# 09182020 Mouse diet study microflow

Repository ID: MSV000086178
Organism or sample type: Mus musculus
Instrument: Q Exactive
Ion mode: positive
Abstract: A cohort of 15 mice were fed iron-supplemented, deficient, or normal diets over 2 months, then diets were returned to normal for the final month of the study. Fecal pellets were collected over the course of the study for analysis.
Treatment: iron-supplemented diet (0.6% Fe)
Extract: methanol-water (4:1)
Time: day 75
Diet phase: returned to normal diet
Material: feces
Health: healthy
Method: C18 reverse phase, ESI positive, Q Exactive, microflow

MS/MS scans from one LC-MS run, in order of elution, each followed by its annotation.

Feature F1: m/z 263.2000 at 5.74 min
(79.0549 14)[C6H7+ (loss of C11H20O2)]  (81.0706 8)[C6H9+ (loss of C11H18O2)]  (93.0704 14)[C7H9+ (loss of C10H18O2)]  (95.0862 20)[C7H11+ (loss of C10H16O2)]  (105.0704 7)[C8H9+ (loss of C9H18O2)]  (107.0860 21)[C8H11+ (loss of C9H16O2)]  (109.1016 15)[C8H13+ (loss of C9H14O2)]  (119.0861 13)[C9H11+ (loss of C8H16O2)]  (121.1015 27)  (123.1171 10)[C9H15+ (loss of C8H12O2)]  (133.1013 11)  (135.1172 22)[C10H15+ (loss of C7H12O2)]  (147.1167 10)[C11H15+ (loss of C6H12O2)]  (149.1328 23)[C11H17+ (loss of C6H10O2)]  (153.0913 7)[C9H13O2+ (loss of C8H14)]  (189.1280 9)[C13H17O+ (loss of C4H10O)]  (245.1563 8)  (263.2006 100)[C17H27O2+ (precursor)]
Assignment: Ion formula C17H27O2+; adduct and structure open. Estimated probability 1.00.

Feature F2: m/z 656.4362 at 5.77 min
(81.0707 13)[C6H9+]  (93.0704 13)[C7H9+]  (109.1017 15)[C8H13+]  (139.1120 26)[C9H15O+]  (142.1238 10)[C8H16NO+]  (151.1121 21)[C10H15O+]  (154.1230 11)[C9H16NO+]  (155.1069 12)[C9H15O2+]  (156.1025 11)[C8H14NO2+]  (173.1171 13)[C9H17O3+]  (174.1122 13)[C8H16NO3+]  (196.1338 11)[C11H18NO2+]  (211.1333 14)[C12H19O3+]  (275.2009 12)[C18H27O2+]  (293.2113 100)[C18H29O3+]  (310.2367 10)  (484.3271 60)[C26H46NO7+ (loss of C9H16O3)]  (498.3427 22)[C27H48NO7+ (loss of C8H14O3)]
Assignment: Best formula C35H61NO10 as [M+H]+; not identified further.

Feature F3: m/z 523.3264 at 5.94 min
(79.0549 15)[C6H7+]  (81.0706 19)[C6H9+]  (93.0706 18)[C7H9+]  (95.0860 16)[C7H11+]  (97.1016 38)[C7H13+]  (99.0810 16)[C6H11O+]  (107.0857 22)[C8H11+]  (125.0963 41)[C8H13O+]  (131.0862 12)[C10H11+]  (189.1124 16)[C9H17O4+]  (251.1640 14)[C15H23O3+]  (289.2167 49)[C19H29O2+]  (307.2269 100)[C19H31O3+]  (343.2270 14)[C22H31O3+ (loss of C7H16O5)]  (353.2327 16)[C20H33O5+ (loss of C9H14O3)]  (361.2382 19)[C22H33O4+ (loss of C7H14O4)]  (379.2483 20)[C22H35O5+ (loss of C7H12O3)]  (523.3259 79)[C29H47O8+ (precursor)]
Assignment: Tentative composition C29H47O8+. Estimated probability 0.54.
